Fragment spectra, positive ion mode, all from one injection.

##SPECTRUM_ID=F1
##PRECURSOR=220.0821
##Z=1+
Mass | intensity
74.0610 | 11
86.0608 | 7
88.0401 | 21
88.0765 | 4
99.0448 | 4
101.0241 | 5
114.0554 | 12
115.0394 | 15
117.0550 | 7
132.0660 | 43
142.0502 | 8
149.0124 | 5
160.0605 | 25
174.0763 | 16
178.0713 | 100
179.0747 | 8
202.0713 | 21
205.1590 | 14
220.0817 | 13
Ion C8H14NO6+, likely [M+H]+ of C8H13NO6; structure open. Class: Carboxylic acids and derivatives. tR 1.5 min.
Assigned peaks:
  220.0817 C8H14NO6+ precursor
  202.0713 C8H12NO5+ (loss of H2O)
  178.0713 C6H12NO5+ (loss of C2H2O)
  174.0763 C7H12NO4+ (loss of CH2O2)
  160.0605 C6H10NO4+ (loss of C2H4O2)
  142.0502 C6H8NO3+ (loss of C2H6O3)
  132.0660 C5H10NO3+ (loss of C3H4O3)
  117.0550 C5H9O3+
  115.0394 C5H7O3+
  114.0554 C5H8NO2+
  101.0241 C4H5O3+
  99.0448 C5H7O2+
  88.0765 C4H10NO+
  88.0401 C3H6NO2+
  86.0608 C4H8NO+
  74.0610 C3H8NO+

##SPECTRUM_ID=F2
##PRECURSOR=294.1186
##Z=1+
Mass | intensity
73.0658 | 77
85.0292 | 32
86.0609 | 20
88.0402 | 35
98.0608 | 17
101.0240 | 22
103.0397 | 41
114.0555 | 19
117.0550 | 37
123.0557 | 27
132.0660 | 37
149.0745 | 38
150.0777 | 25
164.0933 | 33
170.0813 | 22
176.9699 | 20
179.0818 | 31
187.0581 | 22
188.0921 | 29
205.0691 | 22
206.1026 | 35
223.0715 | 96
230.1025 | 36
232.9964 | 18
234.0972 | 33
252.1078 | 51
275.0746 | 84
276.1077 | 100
Ion C11H20NO8+, likely [M+H]+ of C11H19NO8; structure open. Class: Carboxylic acids and derivatives. tR 1.5 min.
Assigned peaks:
  276.1077 C11H18NO7+ (loss of H2O)
  252.1078 C9H18NO7+ (loss of C2H2O)
  234.0972 C9H16NO6+ (loss of C2H4O2)
  230.1025 C10H16NO5+ (loss of CH2O2 + H2O)
  206.1026 C8H16NO5+ (loss of C3H4O3)
  188.0921 C8H14NO4+
  170.0813 C8H12NO3+
  164.0933 C6H14NO4+
  132.0660 C5H10NO3+
  117.0550 C5H9O3+
  114.0555 C5H8NO2+
  103.0397 C4H7O3+
  101.0240 C4H5O3+
  98.0608 C5H8NO+
  88.0402 C3H6NO2+
  86.0609 C4H8NO+
  85.0292 C4H5O2+
  73.0658 C4H9O+

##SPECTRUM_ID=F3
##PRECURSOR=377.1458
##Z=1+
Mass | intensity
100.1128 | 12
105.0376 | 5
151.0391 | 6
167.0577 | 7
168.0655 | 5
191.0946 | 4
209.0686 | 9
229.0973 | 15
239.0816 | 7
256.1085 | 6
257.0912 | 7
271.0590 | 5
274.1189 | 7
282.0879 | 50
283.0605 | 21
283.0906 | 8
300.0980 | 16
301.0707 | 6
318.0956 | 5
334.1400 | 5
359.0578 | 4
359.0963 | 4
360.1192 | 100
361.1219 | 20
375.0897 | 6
Composition C17H21N4O6+; not identified further. tR 1.7 min.
Assigned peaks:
  360.1192 C17H18N3O6+ (loss of NH3)
  334.1400 C16H20N3O5+ (loss of HNCO)
  300.0980 C15H14N3O4+ (loss of C2H7NO2)
  282.0879 C15H12N3O3+ (loss of C2H9NO3)
  274.1189 C14H16N3O3+
  256.1085 C14H14N3O2+
  239.0816 C14H11N2O2+
  229.0973 C13H13N2O2+
  168.0655 C8H10NO3+
  167.0577 C6H7N4O2+
  151.0391 C8H7O3+
  100.1128 C6H14N+

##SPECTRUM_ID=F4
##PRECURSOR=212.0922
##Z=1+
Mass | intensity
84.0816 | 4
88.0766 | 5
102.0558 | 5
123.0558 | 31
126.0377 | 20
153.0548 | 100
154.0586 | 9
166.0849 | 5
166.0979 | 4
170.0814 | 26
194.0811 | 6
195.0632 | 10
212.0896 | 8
Ion C10H14NO4+, likely [M+H]+ of C10H13NO4; structure open. tR 1.7 min.
Assigned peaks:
  194.0811 C10H12NO3+ (loss of H2O)
  170.0814 C8H12NO3+ (loss of C2H2O)
  153.0548 C8H9O3+ (loss of C2H5NO)
  102.0558 C4H8NO2+
  88.0766 C4H10NO+
  84.0816 C5H10N+

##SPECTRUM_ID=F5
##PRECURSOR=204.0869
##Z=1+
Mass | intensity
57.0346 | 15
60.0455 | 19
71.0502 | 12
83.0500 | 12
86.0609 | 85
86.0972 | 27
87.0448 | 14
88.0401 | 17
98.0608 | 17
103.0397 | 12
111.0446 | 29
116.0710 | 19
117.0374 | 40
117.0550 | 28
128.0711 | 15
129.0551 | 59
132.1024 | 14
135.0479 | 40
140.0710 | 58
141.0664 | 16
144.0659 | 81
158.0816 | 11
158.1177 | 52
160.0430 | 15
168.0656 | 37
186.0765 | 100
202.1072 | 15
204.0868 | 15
Composition C8H14NO5+; not identified further. tR 1.8 min.
Assigned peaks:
  204.0868 C8H14NO5+ precursor
  186.0765 C8H12NO4+ (loss of H2O)
  168.0656 C8H10NO3+ (loss of 2 H2O)
  158.0816 C7H12NO3+ (loss of CH2O2)
  144.0659 C6H10NO3+ (loss of C2H4O2)
  140.0710 C7H10NO2+ (loss of CH2O2 + H2O)
  132.1024 C6H14NO2+ (loss of C2O3)
  129.0551 C6H9O3+ (loss of C2H5NO2)
  128.0711 C6H10NO2+ (loss of C2H4O3)
  117.0550 C5H9O3+ (loss of C3H5NO2)
  116.0710 C5H10NO2+ (loss of C3H4O3)
  111.0446 C6H7O2+ (loss of C2H7NO3)
  103.0397 C4H7O3+
  98.0608 C5H8NO+
  88.0401 C3H6NO2+
  87.0448 C4H7O2+
  86.0972 C5H12N+
  86.0609 C4H8NO+
  83.0500 C5H7O+
  71.0502 C4H7O+
  60.0455 C2H6NO+
  57.0346 C3H5O+

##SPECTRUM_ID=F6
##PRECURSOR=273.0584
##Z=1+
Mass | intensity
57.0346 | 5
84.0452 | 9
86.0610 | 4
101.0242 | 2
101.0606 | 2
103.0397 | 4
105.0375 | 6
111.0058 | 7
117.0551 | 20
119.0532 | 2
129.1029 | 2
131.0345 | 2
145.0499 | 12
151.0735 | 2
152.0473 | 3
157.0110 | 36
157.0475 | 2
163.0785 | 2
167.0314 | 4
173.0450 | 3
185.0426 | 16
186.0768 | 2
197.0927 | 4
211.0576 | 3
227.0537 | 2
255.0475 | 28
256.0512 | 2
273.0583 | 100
Ion C9H14NaO8+, likely [M+Na]+ of C9H14O8; structure open. tR 1.8 min.
Assigned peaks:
  273.0583 C9H14NaO8+ precursor
  255.0475 C9H12NaO7+ (loss of H2O)
  227.0537 C8H12NaO6+ (loss of CH2O2)
  211.0576 C8H12NaO5+ (loss of CH2O3)
  185.0426 C6H10NaO5+ (loss of C3H4O3)
  173.0450 C7H9O5+
  167.0314 C6H8NaO4+
  157.0475 C5H10NaO4+
  157.0110 C4H6NaO5+
  151.0735 C7H12NaO2+
  145.0499 C6H9O4+
  131.0345 C5H7O4+
  117.0551 C5H9O3+
  111.0058 C3H4NaO3+
  103.0397 C4H7O3+
  101.0606 C5H9O2+
  101.0242 C4H5O3+
  57.0346 C3H5O+

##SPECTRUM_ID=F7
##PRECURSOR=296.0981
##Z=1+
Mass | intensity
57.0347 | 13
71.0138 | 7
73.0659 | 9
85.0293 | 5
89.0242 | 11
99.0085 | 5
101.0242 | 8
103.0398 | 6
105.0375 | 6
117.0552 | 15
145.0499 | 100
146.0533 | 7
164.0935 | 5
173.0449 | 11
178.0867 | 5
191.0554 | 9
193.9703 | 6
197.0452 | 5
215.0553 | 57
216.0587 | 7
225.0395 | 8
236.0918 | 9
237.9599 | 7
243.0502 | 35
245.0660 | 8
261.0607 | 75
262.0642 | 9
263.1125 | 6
Ion C10H18NO9+, likely [M+NH4]+ of C10H14O9; structure open. tR 1.8 min.
Assigned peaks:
  261.0607 C10H13O8+ (loss of H2O + NH3)
  243.0502 C10H11O7+ (loss of 2 H2O + NH3)
  225.0395 C10H9O6+ (loss of H9NO3)
  215.0553 C9H11O6+ (loss of CH7NO3)
  197.0452 C9H9O5+ (loss of CH9NO4)
  191.0554 C7H11O6+
  173.0449 C7H9O5+
  145.0499 C6H9O4+
  117.0552 C5H9O3+
  103.0398 C4H7O3+
  101.0242 C4H5O3+
  99.0085 C4H3O3+
  89.0242 C3H5O3+
  85.0293 C4H5O2+
  73.0659 C4H9O+
  71.0138 C3H3O2+
  57.0347 C3H5O+

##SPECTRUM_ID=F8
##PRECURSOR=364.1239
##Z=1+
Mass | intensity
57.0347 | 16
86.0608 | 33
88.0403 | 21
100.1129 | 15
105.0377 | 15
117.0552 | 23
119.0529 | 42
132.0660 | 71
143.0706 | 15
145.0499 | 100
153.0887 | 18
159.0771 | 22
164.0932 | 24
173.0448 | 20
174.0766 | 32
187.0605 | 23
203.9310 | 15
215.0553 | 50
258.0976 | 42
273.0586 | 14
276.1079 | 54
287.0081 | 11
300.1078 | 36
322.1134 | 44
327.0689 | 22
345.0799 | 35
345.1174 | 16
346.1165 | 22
Ion formula probably C14H22NO10+. tR 1.9 min.
Assigned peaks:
  322.1134 C12H20NO9+ (loss of C2H2O)
  300.1078 C13H18NO7+ (loss of CH2O2 + H2O)
  276.1079 C11H18NO7+ (loss of C3H4O3)
  258.0976 C11H16NO6+
  215.0553 C9H11O6+
  187.0605 C8H11O5+
  174.0766 C7H12NO4+
  173.0448 C7H9O5+
  164.0932 C6H14NO4+
  145.0499 C6H9O4+
  132.0660 C5H10NO3+
  117.0552 C5H9O3+
  100.1129 C6H14N+
  88.0403 C3H6NO2+
  86.0608 C4H8NO+

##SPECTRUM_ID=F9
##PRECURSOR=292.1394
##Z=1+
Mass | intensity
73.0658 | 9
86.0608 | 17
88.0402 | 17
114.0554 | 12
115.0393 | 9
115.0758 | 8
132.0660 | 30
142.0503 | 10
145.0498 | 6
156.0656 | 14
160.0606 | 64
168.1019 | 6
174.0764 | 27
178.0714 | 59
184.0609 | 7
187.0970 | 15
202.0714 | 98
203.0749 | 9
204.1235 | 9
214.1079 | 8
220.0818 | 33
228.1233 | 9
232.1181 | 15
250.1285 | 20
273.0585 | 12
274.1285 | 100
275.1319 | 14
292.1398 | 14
Ion C12H22NO7+, likely [M+H]+ of C12H21NO7; structure open. Class: Carboxylic acids and derivatives. tR 1.9 min.
Assigned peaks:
  292.1398 C12H22NO7+ precursor
  274.1285 C12H20NO6+ (loss of H2O)
  250.1285 C10H20NO6+ (loss of C2H2O)
  232.1181 C10H18NO5+ (loss of C2H4O2)
  228.1233 C11H18NO4+ (loss of CH2O2 + H2O)
  220.0818 C8H14NO6+ (loss of C4H8O)
  214.1079 C10H16NO4+ (loss of C2H6O3)
  204.1235 C9H18NO4+ (loss of C3H4O3)
  202.0714 C8H12NO5+ (loss of C4H10O2)
  187.0970 C9H15O4+
  178.0714 C6H12NO5+
  174.0764 C7H12NO4+
  168.1019 C9H14NO2+
  160.0606 C6H10NO4+
  156.0656 C7H10NO3+
  145.0498 C6H9O4+
  142.0503 C6H8NO3+
  132.0660 C5H10NO3+
  115.0758 C6H11O2+
  115.0393 C5H7O3+
  114.0554 C5H8NO2+
  88.0402 C3H6NO2+
  86.0608 C4H8NO+
  73.0658 C4H9O+

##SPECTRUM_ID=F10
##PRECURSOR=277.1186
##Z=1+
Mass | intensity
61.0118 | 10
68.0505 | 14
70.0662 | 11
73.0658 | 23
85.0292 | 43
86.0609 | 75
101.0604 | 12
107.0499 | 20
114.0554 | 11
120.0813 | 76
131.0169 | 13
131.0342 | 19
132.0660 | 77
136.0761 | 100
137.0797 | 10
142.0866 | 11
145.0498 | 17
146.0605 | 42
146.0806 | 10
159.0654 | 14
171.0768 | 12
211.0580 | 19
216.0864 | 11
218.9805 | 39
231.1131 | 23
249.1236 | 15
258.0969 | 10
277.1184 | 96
Ion C14H17N2O4+, likely [M+H]+ of C14H16N2O4; structure open. Class: Carboxylic acids and derivatives. tR 1.9 min.
Assigned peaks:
  277.1184 C14H17N2O4+ precursor
  249.1236 C13H17N2O3+ (loss of CO)
  231.1131 C13H15N2O2+ (loss of CH2O2)
  171.0768 C7H11N2O3+
  159.0654 C7H11O4+
  146.0605 C9H8NO+
  145.0498 C6H9O4+
  142.0866 C7H12NO2+
  136.0761 C8H10NO+
  132.0660 C5H10NO3+
  131.0342 C5H7O4+
  120.0813 C8H10N+
  114.0554 C5H8NO2+
  107.0499 C7H7O+
  101.0604 C5H9O2+
  86.0609 C4H8NO+
  85.0292 C4H5O2+
  73.0658 C4H9O+
  70.0662 C4H8N+
  68.0505 C4H6N+
Ranked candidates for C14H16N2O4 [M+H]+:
  cyclo(3-Hydroxy-Pro-Tyr), O=C1NC(Cc2ccc(O)cc2)C(=O)N2CC(O)CC12 0.10
  not listed 0.90

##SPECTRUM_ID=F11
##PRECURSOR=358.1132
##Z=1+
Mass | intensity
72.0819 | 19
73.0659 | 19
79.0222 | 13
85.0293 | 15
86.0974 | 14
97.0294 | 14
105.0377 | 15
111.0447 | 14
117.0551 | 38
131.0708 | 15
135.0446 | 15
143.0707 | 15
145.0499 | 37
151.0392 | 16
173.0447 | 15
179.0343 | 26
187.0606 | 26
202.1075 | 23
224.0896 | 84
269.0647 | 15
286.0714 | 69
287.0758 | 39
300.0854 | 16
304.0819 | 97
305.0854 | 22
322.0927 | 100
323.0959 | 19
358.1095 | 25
Ion C15H20NO9+, likely [M+H]+ of C15H19NO9; structure open. tR 1.9 min.
Assigned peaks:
  322.0927 C15H16NO7+ (loss of 2 H2O)
  304.0819 C15H14NO6+ (loss of 3 H2O)
  300.0854 C13H16O8+•
  286.0714 C15H12NO5+ (loss of H8O4)
  202.1075 C9H16NO4+
  187.0606 C8H11O5+
  179.0343 C9H7O4+
  173.0447 C7H9O5+
  151.0392 C8H7O3+
  145.0499 C6H9O4+
  135.0446 C8H7O2+
  131.0708 C6H11O3+
  117.0551 C5H9O3+
  111.0447 C6H7O2+
  97.0294 C5H5O2+
  86.0974 C5H12N+
  85.0293 C4H5O2+
  73.0659 C4H9O+
  72.0819 C4H10N+

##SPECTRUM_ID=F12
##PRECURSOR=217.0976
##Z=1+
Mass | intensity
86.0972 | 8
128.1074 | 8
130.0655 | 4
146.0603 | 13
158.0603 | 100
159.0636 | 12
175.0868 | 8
Composition C12H13N2O2+; not identified further. tR 2.0 min.
Assigned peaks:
  175.0868 C10H11N2O+ (loss of C2H2O)
  158.0603 C10H8NO+ (loss of C2H5NO)
  146.0603 C9H8NO+ (loss of C3H5NO)
  130.0655 C9H8N+ (loss of C3H5NO2)
Ranked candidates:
  Bacilsubteramide A, CC(=O)NCCC1(O)C(=O)Nc2ccccc21 as [M+H-H2O]+ 0.17
  CC(=O)NCC=C1C(=O)Nc2ccccc21 as [M+H]+ (in silico) 0.03
  not listed 0.80

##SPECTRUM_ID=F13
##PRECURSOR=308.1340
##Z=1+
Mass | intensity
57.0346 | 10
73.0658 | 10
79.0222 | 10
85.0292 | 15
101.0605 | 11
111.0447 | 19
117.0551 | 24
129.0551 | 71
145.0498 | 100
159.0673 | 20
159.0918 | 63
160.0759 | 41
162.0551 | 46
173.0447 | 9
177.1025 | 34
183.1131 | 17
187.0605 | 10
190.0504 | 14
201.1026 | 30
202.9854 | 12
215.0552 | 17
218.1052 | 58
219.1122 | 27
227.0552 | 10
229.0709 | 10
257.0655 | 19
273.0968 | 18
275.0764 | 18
Composition C12H22NO8+; not identified further. tR 2.1 min.
Assigned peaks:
  273.0968 C12H17O7+ (loss of H2O + NH3)
  229.0709 C10H13O6+ (loss of C2H9NO2)
  227.0552 C10H11O6+ (loss of C2H11NO2)
  215.0552 C9H11O6+ (loss of C3H11NO2)
  190.0504 C10H8NO3+
  187.0605 C8H11O5+
  173.0447 C7H9O5+
  162.0551 C9H8NO2+
  160.0759 C10H10NO+
  145.0498 C6H9O4+
  129.0551 C6H9O3+
  117.0551 C5H9O3+
  111.0447 C6H7O2+
  101.0605 C5H9O2+
  85.0292 C4H5O2+
  73.0658 C4H9O+
  57.0346 C3H5O+

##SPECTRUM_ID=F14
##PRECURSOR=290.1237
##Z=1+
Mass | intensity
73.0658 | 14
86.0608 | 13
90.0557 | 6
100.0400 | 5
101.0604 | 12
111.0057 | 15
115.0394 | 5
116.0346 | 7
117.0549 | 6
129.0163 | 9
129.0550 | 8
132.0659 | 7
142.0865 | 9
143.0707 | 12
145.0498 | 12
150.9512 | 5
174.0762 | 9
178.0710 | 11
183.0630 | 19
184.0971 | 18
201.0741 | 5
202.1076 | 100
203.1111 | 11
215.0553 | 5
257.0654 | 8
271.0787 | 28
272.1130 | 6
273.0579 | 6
Ion C12H20NO7+, likely [M+H]+ of C12H19NO7; structure open. tR 2.3 min.
Assigned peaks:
  272.1130 C12H18NO6+ (loss of H2O)
  215.0553 C9H11O6+ (loss of C3H9NO)
  202.1076 C9H16NO4+ (loss of C3H4O3)
  184.0971 C9H14NO3+
  178.0710 C6H12NO5+
  174.0762 C7H12NO4+
  145.0498 C6H9O4+
  142.0865 C7H12NO2+
  132.0659 C5H10NO3+
  129.0550 C6H9O3+
  117.0549 C5H9O3+
  116.0346 C4H6NO3+
  115.0394 C5H7O3+
  101.0604 C5H9O2+
  100.0400 C4H6NO2+
  90.0557 C3H8NO2+
  86.0608 C4H8NO+
  73.0658 C4H9O+

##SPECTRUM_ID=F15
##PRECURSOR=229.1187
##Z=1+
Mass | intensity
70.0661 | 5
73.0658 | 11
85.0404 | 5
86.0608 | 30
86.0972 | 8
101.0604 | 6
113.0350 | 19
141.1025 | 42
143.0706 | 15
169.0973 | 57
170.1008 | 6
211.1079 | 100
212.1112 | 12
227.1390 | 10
Ion C10H17N2O4+, likely [M+H]+ of C10H16N2O4; structure open. Class: Carboxylic acids and derivatives. tR 2.3 min.
Assigned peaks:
  211.1079 C10H15N2O3+ (loss of H2O)
  169.0973 C8H13N2O2+ (loss of C2H4O2)
  141.1025 C7H13N2O+ (loss of C3H4O3)
  113.0350 C4H5N2O2+
  101.0604 C5H9O2+
  86.0972 C5H12N+
  86.0608 C4H8NO+
  85.0404 C3H5N2O+
  73.0658 C4H9O+
  70.0661 C4H8N+

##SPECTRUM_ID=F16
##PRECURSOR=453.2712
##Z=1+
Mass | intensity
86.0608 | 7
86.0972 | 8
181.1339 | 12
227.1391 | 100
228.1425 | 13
Composition C22H37N4O6+; not identified further. Class: Carboxylic acids and derivatives. tR 2.4 min.
Assigned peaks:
  227.1391 C11H19N2O3+
  181.1339 C10H17N2O+
  86.0972 C5H12N+
  86.0608 C4H8NO+

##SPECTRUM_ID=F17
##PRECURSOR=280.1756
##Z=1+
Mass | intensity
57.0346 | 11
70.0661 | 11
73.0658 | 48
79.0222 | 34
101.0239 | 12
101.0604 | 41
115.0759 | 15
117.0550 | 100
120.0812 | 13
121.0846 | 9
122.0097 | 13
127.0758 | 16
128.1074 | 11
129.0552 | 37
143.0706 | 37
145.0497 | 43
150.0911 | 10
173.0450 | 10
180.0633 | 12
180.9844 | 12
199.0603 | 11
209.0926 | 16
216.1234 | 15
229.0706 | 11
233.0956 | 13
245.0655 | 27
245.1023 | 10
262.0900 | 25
Ion C12H26NO6+, likely [M+NH4]+ of C12H22O6; structure open. tR 2.5 min.
Assigned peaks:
  216.1234 C10H18NO4+ (loss of C2H8O2)
  150.0911 C9H12NO+
  145.0497 C6H9O4+
  129.0552 C6H9O3+
  127.0758 C7H11O2+
  117.0550 C5H9O3+
  115.0759 C6H11O2+
  101.0604 C5H9O2+
  101.0239 C4H5O3+
  73.0658 C4H9O+
  57.0346 C3H5O+

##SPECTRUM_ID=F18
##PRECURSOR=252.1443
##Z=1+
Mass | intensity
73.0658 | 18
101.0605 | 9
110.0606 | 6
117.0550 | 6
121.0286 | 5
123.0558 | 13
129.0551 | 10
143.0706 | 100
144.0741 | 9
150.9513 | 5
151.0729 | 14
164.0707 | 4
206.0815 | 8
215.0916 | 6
Ion C10H22NO6+, likely [M+NH4]+ of C10H18O6; structure open. tR 2.5 min.
Assigned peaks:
  164.0707 C9H10NO2+ (loss of CH12O4)
  129.0551 C6H9O3+
  121.0286 C7H5O2+
  117.0550 C5H9O3+
  101.0605 C5H9O2+
  73.0658 C4H9O+

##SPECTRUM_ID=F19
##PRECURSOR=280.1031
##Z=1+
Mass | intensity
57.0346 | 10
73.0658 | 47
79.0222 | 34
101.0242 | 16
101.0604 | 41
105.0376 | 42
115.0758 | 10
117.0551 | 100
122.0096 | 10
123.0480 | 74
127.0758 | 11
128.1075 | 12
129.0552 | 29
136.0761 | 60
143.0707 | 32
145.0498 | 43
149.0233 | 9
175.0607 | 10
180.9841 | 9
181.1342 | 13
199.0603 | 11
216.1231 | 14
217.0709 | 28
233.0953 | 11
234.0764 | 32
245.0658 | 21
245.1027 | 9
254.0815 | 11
Composition C10H18NO8+; not identified further. tR 2.5 min.
Assigned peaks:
  245.0658 C10H13O7+ (loss of H2O + NH3)
  217.0709 C9H13O6+ (loss of CH5NO2)
  199.0603 C9H11O5+ (loss of CH7NO3)
  175.0607 C7H11O5+
  149.0233 C8H5O3+
  145.0498 C6H9O4+
  129.0552 C6H9O3+
  127.0758 C7H11O2+
  117.0551 C5H9O3+
  115.0758 C6H11O2+
  101.0604 C5H9O2+
  101.0242 C4H5O3+
  73.0658 C4H9O+
  57.0346 C3H5O+

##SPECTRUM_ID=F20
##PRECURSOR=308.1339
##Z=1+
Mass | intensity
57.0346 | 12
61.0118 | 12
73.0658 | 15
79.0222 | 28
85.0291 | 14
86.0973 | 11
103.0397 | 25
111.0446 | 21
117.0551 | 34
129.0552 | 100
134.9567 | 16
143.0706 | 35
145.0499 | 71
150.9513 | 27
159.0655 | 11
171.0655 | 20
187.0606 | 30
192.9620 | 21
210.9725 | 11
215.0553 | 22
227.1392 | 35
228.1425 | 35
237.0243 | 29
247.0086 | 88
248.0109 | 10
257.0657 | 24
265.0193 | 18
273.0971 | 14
Ion C12H22NO8+, likely [M+NH4]+ of C12H18O8; structure open. tR 2.6 min.
Assigned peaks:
  273.0971 C12H17O7+ (loss of H2O + NH3)
  215.0553 C9H11O6+ (loss of C3H11NO2)
  187.0606 C8H11O5+
  171.0655 C8H11O4+
  159.0655 C7H11O4+
  145.0499 C6H9O4+
  129.0552 C6H9O3+
  117.0551 C5H9O3+
  111.0446 C6H7O2+
  103.0397 C4H7O3+
  85.0291 C4H5O2+
  73.0658 C4H9O+
  57.0346 C3H5O+

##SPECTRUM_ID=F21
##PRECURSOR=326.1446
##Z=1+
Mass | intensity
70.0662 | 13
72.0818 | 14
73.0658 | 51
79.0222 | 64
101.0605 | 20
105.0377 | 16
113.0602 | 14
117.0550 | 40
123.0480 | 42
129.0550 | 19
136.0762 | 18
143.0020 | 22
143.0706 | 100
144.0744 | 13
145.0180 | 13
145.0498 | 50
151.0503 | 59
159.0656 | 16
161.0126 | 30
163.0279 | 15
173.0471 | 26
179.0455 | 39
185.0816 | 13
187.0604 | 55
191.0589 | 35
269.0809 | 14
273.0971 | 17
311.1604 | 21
Composition C12H24NO9+; not identified further. This ion alone may not settle the call. tR 2.7 min.
Assigned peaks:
  273.0971 C12H17O7+ (loss of 2 H2O + NH3)
  191.0589 C10H9NO3+•
  185.0816 C9H13O4+
  173.0471 C10H7NO2+•
  163.0279 C8H5NO3+•
  159.0656 C7H11O4+
  145.0498 C6H9O4+
  136.0762 C8H10NO+
  129.0550 C6H9O3+
  117.0550 C5H9O3+
  113.0602 C6H9O2+
  101.0605 C5H9O2+
  73.0658 C4H9O+
  72.0818 C4H10N+
  70.0662 C4H8N+

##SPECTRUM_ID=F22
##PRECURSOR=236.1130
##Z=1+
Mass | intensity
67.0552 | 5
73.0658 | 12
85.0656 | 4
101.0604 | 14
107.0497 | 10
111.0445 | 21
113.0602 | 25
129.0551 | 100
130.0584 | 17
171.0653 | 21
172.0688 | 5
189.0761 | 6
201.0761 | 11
Ion C9H18NO6+, likely [M+NH4]+ of C9H14O6; structure open. tR 2.7 min.
Assigned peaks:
  201.0761 C9H13O5+ (loss of H2O + NH3)
  189.0761 C8H13O5+ (loss of CH5NO)
  171.0653 C8H11O4+ (loss of CH7NO2)
  129.0551 C6H9O3+
  113.0602 C6H9O2+
  111.0445 C6H7O2+
  107.0497 C7H7O+
  101.0604 C5H9O2+
  85.0656 C5H9O+
  73.0658 C4H9O+
  67.0552 C5H7+

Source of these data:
Organism or sample type: Fusarium fujikuroi
Acquired on: Q Exactive
Medium: high-nitrogen ICI medium (60 mM NH4NO3)
Treatment: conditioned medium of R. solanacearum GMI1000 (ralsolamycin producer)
Material: culture extract
Dataset: Fusarium
Tags: Co-Culture 10% ICI 100% ICI
